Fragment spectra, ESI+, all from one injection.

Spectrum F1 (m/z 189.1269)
189.1269   1.00 "precursor"
174.1037   0.02 "C12H14O+•"
171.1164   0.21 "C13H15+ (loss of H2O)"
171.0798   0.02
161.1319   0.04 "C12H17+ (loss of CO)"
161.0957   0.06 "C11H13O+ (loss of C2H4)"
159.1165   0.04 "C12H15+ (loss of CH2O)"
156.0932   0.03 "C12H12+•"
147.1165   0.10 "C11H15+ (loss of C2H2O)"
147.0802   0.06 "C10H11O+ (loss of C3H6)"
145.1009   0.08 "C11H13+ (loss of C2H4O)"
143.0852   0.04 "C11H11+ (loss of C2H6O)"
133.1009   0.04 "C10H13+ (loss of C3H4O)"
131.0852   0.02 "C10H11+ (loss of C3H6O)"
119.0852   0.05 "C9H11+ (loss of C4H6O)"
105.0697   0.03 "C8H9+ (loss of C5H8O)"
102.0548   0.02
91.0540   0.02 "C7H7+ (loss of C6H10O)"
Assignment: Ion formula C13H17O+; adduct and structure open. Observed at 15.9 min.

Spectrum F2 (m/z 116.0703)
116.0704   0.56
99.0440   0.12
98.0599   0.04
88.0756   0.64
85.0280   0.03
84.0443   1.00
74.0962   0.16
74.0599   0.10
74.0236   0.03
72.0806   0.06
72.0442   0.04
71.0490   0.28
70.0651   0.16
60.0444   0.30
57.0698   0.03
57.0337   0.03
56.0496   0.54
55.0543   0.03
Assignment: No annotation. Observed at 15.9 min.

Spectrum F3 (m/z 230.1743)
213.0902   0.05
212.1642   1.00 "C12H22NO2+ (loss of H2O)"
212.1147   0.04
212.0704   0.30
199.9716   0.03
198.0592   0.08
195.1371   0.05 "C12H19O2+ (loss of H2O + NH3)"
188.1148   0.04
184.1695   0.08 "C11H22NO+ (loss of CH2O2)"
184.1198   0.04
167.1426   0.11 "C11H19O+ (loss of CH5NO2)"
166.1588   0.15 "C11H20N+ (loss of CH2O2 + H2O)"
159.1163   0.04
158.1044   0.04
149.1322   0.17 "C11H17+ (loss of CH7NO3)"
95.0856   0.04
80.9820   0.03
67.0891   0.03
Assignment: Likely formula C12H23NO3 ([M+H]+, ion C12H24NO3+). Observed at 16.2 min.

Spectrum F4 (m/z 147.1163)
147.1165   1.00 "precursor"
129.0694   0.03
127.1653   0.01
119.0853   0.39 "C9H11+ (loss of C2H4)"
117.0697   0.03 "C9H9+ (loss of C2H6)"
115.0387   0.01
105.0697   0.18 "C8H9+ (loss of C3H6)"
91.0540   0.12 "C7H7+ (loss of C4H8)"
76.9524   0.01
73.0698   0.01
72.0291   0.01
55.0544   0.02 "C4H7+ (loss of C7H8)"
Assignment: Ion formula C11H15+; adduct and structure open. Observed at 16.0 min.

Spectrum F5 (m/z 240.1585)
240.1586   0.30 "precursor"
222.1482   0.39 "C13H20NO2+ (loss of H2O)"
194.1254   0.02
139.1115   0.29 "C9H15O+ (loss of C4H7NO2)"
137.0959   1.00 "C9H13O+ (loss of C4H9NO2)"
128.0703   0.04 "C6H10NO2+ (loss of C7H12O)"
112.0756   0.06 "C6H10NO+ (loss of C7H12O2)"
109.1009   0.07 "C8H13+ (loss of C5H9NO3)"
95.0854   0.04
86.0599   0.48 "C4H8NO+ (loss of C9H14O2)"
Assignment: Ion formula C13H22NO3+; adduct and structure open. Observed at 16.1 min.

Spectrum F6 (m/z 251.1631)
251.1631   1.00 "precursor"
233.1529   0.51 "C15H21O2+ (loss of H2O)"
233.1168   0.22
219.0474   0.36
205.1583   0.26 "C14H21O+ (loss of CH2O2)"
205.1222   0.28 "C13H17O2+ (loss of C2H6O)"
191.1425   0.23 "C13H19O+ (loss of C2H4O2)"
191.1067   0.19 "C12H15O2+ (loss of C3H8O)"
187.1479   0.22 "C14H19+ (loss of CH2O2 + H2O)"
177.1272   0.22 "C12H17O+ (loss of C3H6O2)"
173.1321   0.17 "C13H17+ (loss of C2H6O3)"
163.1115   0.17 "C11H15O+ (loss of C4H8O2)"
159.1166   0.16 "C12H15+ (loss of C3H8O3)"
147.1165   0.14 "C11H15+ (loss of C4H8O3)"
145.1009   0.12 "C11H13+ (loss of C4H10O3)"
121.1010   0.14 "C9H13+ (loss of C6H10O3)"
98.9840   0.27
59.0492   0.27 "C3H7O+ (loss of C12H16O2)"
Assignment: Likely formula C15H22O3 ([M+H]+, ion C15H23O3+). Observed at 16.1 min.

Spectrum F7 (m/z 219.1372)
219.1375   1.00 "precursor"
201.1632   0.09
201.1269   0.21 "C14H17O+ (loss of H2O)"
201.0908   0.15
191.1426   0.11 "C13H19O+ (loss of CO)"
177.1275   0.14 "C12H17O+ (loss of C2H2O)"
177.0905   0.10 "C11H13O2+ (loss of C3H6)"
173.1321   0.31 "C13H17+ (loss of CH2O2)"
173.0959   0.15 "C12H13O+ (loss of C2H6O)"
163.0750   0.10 "C10H11O2+ (loss of C4H8)"
161.0958   0.09 "C11H13O+ (loss of C3H6O)"
159.1166   0.29 "C12H15+ (loss of C2H4O2)"
159.0802   0.12 "C11H11O+ (loss of C3H8O)"
145.1009   0.18 "C11H13+ (loss of C3H6O2)"
141.0002   0.30
133.1010   0.10 "C10H13+ (loss of C4H6O2)"
131.0854   0.09 "C10H11+ (loss of C4H8O2)"
95.0490   0.17 "C6H7O+ (loss of C8H12O)"
Assignment: Ion formula C14H19O2+; adduct and structure open. May be an in-source fragment. Observed at 15.9 min.

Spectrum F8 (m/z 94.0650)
94.0650   1.00 "precursor"
92.0574   0.01
77.9628   0.01
70.0412   0.01
66.0464   0.19
65.0386   0.02 "C5H5+ (loss of CH3N)"
59.0426   0.01
53.0388   0.02 "C4H5+ (loss of C2H3N)"
Assignment: Ion formula C6H8N+; adduct and structure open. Class: Benzene and substituted derivatives. Observed at 16.0 min.

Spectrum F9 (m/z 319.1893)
319.1881   1.00 "precursor"
301.2158   0.14
301.1786   0.53 "C19H25O3+ (loss of H2O)"
301.1422   0.44
283.1681   0.25 "C19H23O2+ (loss of 2 H2O)"
273.1843   0.39 "C18H25O2+ (loss of CH2O2)"
273.1472   0.28 "C17H21O3+ (loss of C2H6O)"
259.1689   0.19 "C17H23O2+ (loss of C2H4O2)"
259.1320   0.20 "C16H19O3+ (loss of C3H8O)"
255.1735   0.24 "C18H23O+ (loss of CH2O2 + H2O)"
245.1529   0.18 "C16H21O2+ (loss of C3H6O2)"
241.1584   0.18 "C17H21O+ (loss of C2H6O3)"
231.1374   0.17 "C15H19O2+ (loss of C4H8O2)"
213.1267   0.17 "C15H17O+ (loss of C4H10O3)"
163.1114   0.14 "C11H15O+ (loss of C8H12O3)"
122.0808   0.40
109.1009   0.14 "C8H13+"
95.0854   0.16 "C7H11+"
Assignment: Ion formula C19H27O4+; adduct and structure open. Observed at 16.1 min.

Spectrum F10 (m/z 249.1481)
249.1472   1.00 "precursor"
231.1737   0.24
231.1375   0.30 "C15H19O2+ (loss of H2O)"
231.1009   0.10
213.1270   0.08 "C15H17O+ (loss of 2 H2O)"
203.1426   0.24 "C14H19O+ (loss of CH2O2)"
203.1064   0.10 "C13H15O2+ (loss of C2H6O)"
193.0854   0.07 "C11H13O3+ (loss of C4H8)"
189.1271   0.18 "C13H17O+ (loss of C2H4O2)"
189.0908   0.09 "C12H13O2+ (loss of C3H8O)"
185.1322   0.08 "C14H17+ (loss of CH2O2 + H2O)"
175.1114   0.09 "C12H15O+ (loss of C3H6O2)"
161.1321   0.08 "C12H17+ (loss of C3H4O3)"
161.0958   0.46 "C11H13O+ (loss of C4H8O2)"
147.1165   0.08 "C11H15+ (loss of C4H6O3)"
147.0802   0.07 "C10H11O+ (loss of C5H10O2)"
133.1011   0.08 "C10H13+ (loss of C5H8O3)"
119.0854   0.08 "C9H11+ (loss of C6H10O3)"
Assignment: Likely formula C15H20O3 ([M+H]+, ion C15H21O3+). Class: Prenol lipids. Observed at 15.7 min.

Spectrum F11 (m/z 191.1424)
191.1427   1.00 "precursor"
173.1322   0.28 "C13H17+ (loss of H2O)"
173.0958   0.10
163.1115   0.12 "C11H15O+ (loss of C2H4)"
161.1322   0.07 "C12H17+ (loss of CH2O)"
149.1324   0.09 "C11H17+ (loss of C2H2O)"
149.0959   0.10 "C10H13O+ (loss of C3H6)"
147.1165   0.07 "C11H15+ (loss of C2H4O)"
145.1009   0.15 "C11H13+ (loss of C2H6O)"
135.1166   0.04 "C10H15+ (loss of C3H4O)"
135.0801   0.06 "C9H11O+ (loss of C4H8)"
133.1010   0.12 "C10H13+ (loss of C3H6O)"
131.0854   0.12 "C10H11+ (loss of C3H8O)"
121.1009   0.08 "C9H13+ (loss of C4H6O)"
107.0854   0.08 "C8H11+ (loss of C5H8O)"
105.0698   0.05 "C8H9+ (loss of C5H10O)"
95.0855   0.04 "C7H11+ (loss of C6H8O)"
93.0698   0.04 "C7H9+ (loss of C6H10O)"
Assignment: Ion formula C13H19O+; adduct and structure open. Observed at 15.7 min.

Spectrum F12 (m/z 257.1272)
257.1279   1.00 "precursor"
242.1042   0.12 "C14H14N2O2+•"
240.1012   0.04 "C15H14NO2+ (loss of NH3)"
239.1420   0.02
239.1063   0.02
229.1330   0.78 "C14H17N2O+ (loss of CO)"
229.0968   0.27 "C13H13N2O2+ (loss of C2H4)"
228.0888   0.15 "C13H12N2O2+•"
214.1221   0.03
214.1095   0.02
212.1064   0.12 "C14H14NO+ (loss of CH3NO)"
211.1471   0.03
211.1112   0.02
201.1381   0.03 "C13H17N2+ (loss of C2O2)"
200.0941   0.02
187.0861   0.02
184.1117   0.03
169.1007   0.02
Assignment: Ion formula C15H17N2O2+; adduct and structure open. Observed at 15.8 min.

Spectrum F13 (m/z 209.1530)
209.1531   1.00 "precursor"
191.1428   0.41 "C13H19O+ (loss of H2O)"
191.1061   0.20
173.1320   0.22 "C13H17+ (loss of 2 H2O)"
163.1476   0.16 "C12H19+ (loss of CH2O2)"
163.1115   0.21 "C11H15O+ (loss of C2H6O)"
153.0905   0.24 "C9H13O2+ (loss of C4H8)"
151.1115   0.24 "C10H15O+ (loss of C3H6O)"
149.1322   0.29 "C11H17+ (loss of C2H4O2)"
149.0960   0.22 "C10H13O+ (loss of C3H8O)"
135.0802   0.17 "C9H11O+ (loss of C4H10O)"
123.0803   0.23 "C8H11O+ (loss of C5H10O)"
121.1009   0.18 "C9H13+ (loss of C4H8O2)"
111.0802   0.18 "C7H11O+ (loss of C6H10O)"
107.0854   0.17 "C8H11+ (loss of C5H10O2)"
103.0752   0.21 "C5H11O2+ (loss of C8H10)"
89.0597   0.18
59.0492   0.20 "C3H7O+ (loss of C10H14O)"
Assignment: Ion formula C13H21O2+; adduct and structure open. Observed at 16.1 min.

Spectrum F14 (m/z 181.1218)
181.1219   1.00 "precursor"
163.1114   0.12 "C11H15O+ (loss of H2O)"
163.0386   0.04
149.0230   0.07
145.1009   0.02 "C11H13+ (loss of 2 H2O)"
139.0750   0.02 "C8H11O2+ (loss of C3H6)"
135.1165   0.09 "C10H15+ (loss of CH2O2)"
134.9962   0.02
125.0595   0.03 "C7H9O2+ (loss of C4H8)"
123.0803   0.02 "C8H11O+ (loss of C3H6O)"
121.1010   0.08 "C9H13+ (loss of C2H4O2)"
120.9806   0.01
107.0855   0.04 "C8H11+ (loss of C3H6O2)"
102.9701   0.03
95.0854   0.02 "C7H11+ (loss of C4H6O2)"
93.0697   0.02 "C7H9+ (loss of C4H8O2)"
84.9596   0.11
83.0854   0.02 "C6H11+ (loss of C5H6O2)"
Assignment: Ion formula C11H17O2+; adduct and structure open. Observed at 15.9 min.

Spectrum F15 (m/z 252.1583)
252.1585   0.50 "precursor"
234.1481   0.31 "C14H20NO2+ (loss of H2O)"
206.1535   1.00 "C13H20NO+ (loss of CH2O2)"
Assignment: Likely formula C14H21NO3 ([M+H]+, ion C14H22NO3+). Observed at 15.9 min.
Possible structures for C14H21NO3 [M+H]+ (probability): CC(C)CC(NCCc1ccc(O)cc1)C(=O)O: 0.10 | 8-(5-hydroxy-6-methyl-2-pyridinyl)octanoic acid, Cc1nc(CCCCCCCC(=O)O)ccc1O: 0.06 | 2-[(2-hydroxy-2-phenylethyl)amino]-4-methylpentanoic acid, CC(C)CC(NCC(O)c1ccccc1)C(=O)O: 0.05 | something else: 0.79

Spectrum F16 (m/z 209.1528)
209.1532   1.00 "precursor"
191.1427   0.45 "C13H19O+ (loss of H2O)"
191.1062   0.31
167.1428   0.24 "C11H19O+ (loss of C2H2O)"
163.1115   0.29 "C11H15O+ (loss of C2H6O)"
151.1114   0.54 "C10H15O+ (loss of C3H6O)"
149.1322   0.41 "C11H17+ (loss of C2H4O2)"
149.0958   0.25 "C10H13O+ (loss of C3H8O)"
135.0802   0.21 "C9H11O+ (loss of C4H10O)"
133.1010   0.22 "C10H13+ (loss of C3H8O2)"
123.1166   0.29 "C9H15+ (loss of C4H6O2)"
121.1010   0.23 "C9H13+ (loss of C4H8O2)"
109.1011   0.25 "C8H13+ (loss of C5H8O2)"
107.0854   0.30 "C8H11+ (loss of C5H10O2)"
103.0752   0.19 "C5H11O2+ (loss of C8H10)"
95.0853   0.23 "C7H11+ (loss of C6H10O2)"
93.0699   0.23 "C7H9+ (loss of C6H12O2)"
59.0492   0.24 "C3H7O+ (loss of C10H14O)"
Assignment: Ion formula C13H21O2+; adduct and structure open. Observed at 15.7 min.

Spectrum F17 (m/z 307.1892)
307.1887   0.21 "precursor"
289.1791   0.10 "C18H25O3+ (loss of H2O)"
289.1406   0.03
271.1686   0.04
261.1476   0.03
251.1275   0.03
249.1480   0.05 "C15H21O3+ (loss of C3H6O)"
247.1689   0.03
233.1170   0.03
231.1375   0.05 "C15H19O2+ (loss of C3H8O2)"
213.1269   0.04 "C15H17O+ (loss of C3H10O3)"
207.1375   0.45 "C13H19O2+ (loss of C5H8O2)"
189.1270   0.29 "C13H17O+ (loss of C5H10O3)"
151.0751   1.00 "C9H11O2+ (loss of C9H16O2)"
127.0752   0.06 "C7H11O2+ (loss of C11H16O2)"
123.0802   0.07 "C8H11O+ (loss of C10H16O3)"
109.0647   0.04 "C7H9O+ (loss of C11H18O3)"
69.0333   0.03
Assignment: Ion formula C18H27O4+; adduct and structure open. Observed at 16.2 min.

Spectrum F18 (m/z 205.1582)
205.1583   1.00 "precursor"
187.1481   0.03 "C14H19+ (loss of H2O)"
187.1115   0.05
177.1271   0.04 "C12H17O+ (loss of C2H4)"
177.0907   0.03
163.1115   0.06 "C11H15O+ (loss of C3H6)"
163.0751   0.15
159.1166   0.16 "C12H15+ (loss of C2H6O)"
149.0959   0.02 "C10H13O+ (loss of C4H8)"
147.1164   0.03 "C11H15+ (loss of C3H6O)"
145.1010   0.07 "C11H13+ (loss of C3H8O)"
135.0802   0.04 "C9H11O+ (loss of C5H10)"
121.1009   0.02 "C9H13+ (loss of C5H8O)"
119.0853   0.03 "C9H11+ (loss of C5H10O)"
116.1069   0.02
107.0854   0.02 "C8H11+ (loss of C6H10O)"
95.0854   0.02 "C7H11+ (loss of C7H10O)"
71.0603   0.03
Assignment: Ion formula C14H21O+; adduct and structure open. Observed at 15.8 min.

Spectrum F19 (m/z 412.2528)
131.0701   1.00 "C6H11O3+"
117.0908   0.07 "C6H13O2+"
103.0752   0.16 "C5H11O2+"
59.0492   0.46 "C3H7O+"
Assignment: Likely formula C18H34O9 ([M+NH4]+, ion C18H38NO9+). Observed at 16.0 min.

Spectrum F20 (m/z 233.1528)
233.1530   1.00 "precursor"
219.1013   0.07
215.1427   0.24 "C15H19O+ (loss of H2O)"
215.1062   0.19
205.1583   0.08 "C14H21O+ (loss of CO)"
205.1216   0.09 "C13H17O2+ (loss of C2H4)"
191.1428   0.10 "C13H19O+ (loss of C2H2O)"
191.1062   0.12 "C12H15O2+ (loss of C3H6)"
187.1479   0.24 "C14H19+ (loss of CH2O2)"
187.1115   0.17 "C13H15O+ (loss of C2H6O)"
177.0903   0.07 "C11H13O2+ (loss of C4H8)"
175.1115   0.10 "C12H15O+ (loss of C3H6O)"
173.1321   0.26 "C13H17+ (loss of C2H4O2)"
173.0959   0.15 "C12H13O+ (loss of C3H8O)"
159.1166   0.16 "C12H15+ (loss of C3H6O2)"
145.1010   0.15 "C11H13+ (loss of C4H8O2)"
133.1009   0.08 "C10H13+ (loss of C5H8O2)"
119.0856   0.08 "C9H11+ (loss of C6H10O2)"
Assignment: Ion formula C15H21O2+; adduct and structure open. Observed at 15.8 min.

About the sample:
Mass spectrometer: Q Exactive HF
Preparation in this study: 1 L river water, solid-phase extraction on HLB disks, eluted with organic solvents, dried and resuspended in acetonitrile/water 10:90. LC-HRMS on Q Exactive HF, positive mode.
Material: river surface water
Method: LC-HRMS Q Exactive HF, positive mode
Extract: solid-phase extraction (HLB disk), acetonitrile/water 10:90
Setting: river, Luxembourg monitoring
Data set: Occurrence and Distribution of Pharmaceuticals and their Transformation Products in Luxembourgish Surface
